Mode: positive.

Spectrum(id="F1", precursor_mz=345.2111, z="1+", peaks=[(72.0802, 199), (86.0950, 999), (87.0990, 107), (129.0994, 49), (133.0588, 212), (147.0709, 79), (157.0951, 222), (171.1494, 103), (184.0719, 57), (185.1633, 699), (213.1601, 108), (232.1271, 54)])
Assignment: C15H29N4O5+; most likely C15H28N4O5 as [M+H]+. No structure assigned. Likely class: Polypeptides. Retention 35 s.
Chance of each structure for C15H28N4O5 [M+H]+: 0.21 Val-Leu-Asn, CC(C)CC(NC(=O)C(N)C(C)C)C(=O)NC(CC(N)=O)C(=O)O; 0.08 Val-Ile-Asn, CCC(C)C(NC(=O)C(N)C(C)C)C(=O)NC(CC(N)=O)C(=O)O; 0.71 something else
Peak assignments: 232.1271 C9H18N3O4+; 213.1601 C11H21N2O2+; 185.1633 C10H21N2O+; 184.0719 C7H10N3O3+; 171.1494 C9H19N2O+; 86.0950 C5H12N+; 72.0802 C4H10N+

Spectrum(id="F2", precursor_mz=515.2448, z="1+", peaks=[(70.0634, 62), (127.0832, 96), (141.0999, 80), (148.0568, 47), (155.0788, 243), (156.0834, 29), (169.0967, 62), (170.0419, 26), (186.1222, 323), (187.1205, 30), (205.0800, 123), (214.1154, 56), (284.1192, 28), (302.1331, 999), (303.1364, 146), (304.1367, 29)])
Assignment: C21H35N6O9+; most likely C21H34N6O9 as [M+H]+. No structure assigned. Likely class: Carboxylic acids and derivatives. Retention 46 s.
Chance of each structure for C21H34N6O9 [M+H]+: 0.21 CC(C)C(NC(=O)C(N)CC(N)=O)C(=O)N1CCCC1C(=O)NCC(=O)NC(CCC(=O)O)C(=O)O (in silico); 0.79 something else
Peak assignments: 302.1331 C12H20N3O6+; 169.0967 C8H13N2O2+; 155.0788 C5H9N5O+•

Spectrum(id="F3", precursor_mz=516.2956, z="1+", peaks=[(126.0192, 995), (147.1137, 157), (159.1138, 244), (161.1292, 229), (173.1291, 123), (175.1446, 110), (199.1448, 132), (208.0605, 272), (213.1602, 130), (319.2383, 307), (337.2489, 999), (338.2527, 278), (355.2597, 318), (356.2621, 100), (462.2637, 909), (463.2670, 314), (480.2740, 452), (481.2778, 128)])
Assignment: [M+H]+, C26H45NO7S, C(CNC(=O)CCC(C)C1CCC2C3C(O)C(O)C4CC(O)CCC4(C)C3CCC12C)S(=O)(=O)O, taurohyocholic acid [level 2]. Compound class: Steroids and steroid derivatives. Retention 238 s.
Peak assignments: 480.2740 C26H42NO5S+ loss of 2 H2O; 355.2597 C24H35O2+; 208.0605 C10H10NO4+; 126.0192 C5H4NO3+

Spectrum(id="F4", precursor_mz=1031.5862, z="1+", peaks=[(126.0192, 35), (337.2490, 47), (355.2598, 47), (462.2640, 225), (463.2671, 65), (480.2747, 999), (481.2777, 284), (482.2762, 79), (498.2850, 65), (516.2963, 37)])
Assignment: Composition C52H91N2O14S2+; not identified further. Likely class: Steroids and steroid derivatives. Retention 239 s.
Chance of each structure for C26H45NO7S [2M+H]+: 0.30 taurohyocholic acid, CC(CCC(=O)NCCS(=O)(=O)O)C1CCC2C3C(O)C(O)C4CC(O)CCC4(C)C3CCC12C; 0.70 something else

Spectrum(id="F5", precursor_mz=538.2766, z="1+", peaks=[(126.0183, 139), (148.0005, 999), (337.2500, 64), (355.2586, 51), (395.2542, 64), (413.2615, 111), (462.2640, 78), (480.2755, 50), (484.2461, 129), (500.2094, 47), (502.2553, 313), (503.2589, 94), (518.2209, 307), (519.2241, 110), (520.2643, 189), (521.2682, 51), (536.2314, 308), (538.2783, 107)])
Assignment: C26H45NNaO7S+; most likely C26H45NO7S as [M+Na]+. No structure assigned. Likely class: Steroids and steroid derivatives. Retention 240 s.
Chance of each structure for C26H45NO7S [M+Na]+: 0.30 taurohyocholic acid, CC(CCC(=O)NCCS(=O)(=O)O)C1CCC2C3C(O)C(O)C4CC(O)CCC4(C)C3CCC12C; 0.04 CC(CCC(=O)NCCS(=O)(=O)O)C1CCC2C3C(O)CC4CC(O)CCC4(C)C3C(O)CC12C; 0.04 CC(CCC(=O)NCCS(=O)(=O)O)C1CCC2C3CC(O)C4CC(O)CCC4(C)C3CC(O)C12C; 0.62 something else
Peak assignments: 538.2783 C26H45NNaO7S+ (precursor); 413.2615 C22H39NO4S+•; 355.2586 C22H36NaO2+; 148.0005 C5H3NNaO3+; 126.0183 C5H4NO3+

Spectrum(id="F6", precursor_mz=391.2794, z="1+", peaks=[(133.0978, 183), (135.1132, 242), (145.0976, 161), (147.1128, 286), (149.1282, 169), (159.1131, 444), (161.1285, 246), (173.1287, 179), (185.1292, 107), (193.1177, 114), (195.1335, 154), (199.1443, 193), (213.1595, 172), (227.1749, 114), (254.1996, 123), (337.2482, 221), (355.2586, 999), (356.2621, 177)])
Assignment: Formula only (level 4): C19H38N2O6, [M+H]+. Retention 287 s.
Peak assignments: 355.2586 C19H35N2O4+ loss of 2 H2O; 337.2482 C19H33N2O3+ loss of 3 H2O; 227.1749 C12H23N2O2+; 213.1595 C11H21N2O2+; 199.1443 C10H19N2O2+; 195.1335 C7H19N2O4+; 193.1177 C7H17N2O4+; 185.1292 C9H17N2O2+; 173.1287 C8H17N2O2+; 161.1285 C7H17N2O2+; 159.1131 C7H15N2O2+; 149.1282 C6H17N2O2+; 147.1128 C6H15N2O2+; 145.0976 C6H13N2O2+; 135.1132 C5H15N2O2+; 133.0978 C5H13N2O2+

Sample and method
Source: Mus musculus
Acquired on: impact
Preparation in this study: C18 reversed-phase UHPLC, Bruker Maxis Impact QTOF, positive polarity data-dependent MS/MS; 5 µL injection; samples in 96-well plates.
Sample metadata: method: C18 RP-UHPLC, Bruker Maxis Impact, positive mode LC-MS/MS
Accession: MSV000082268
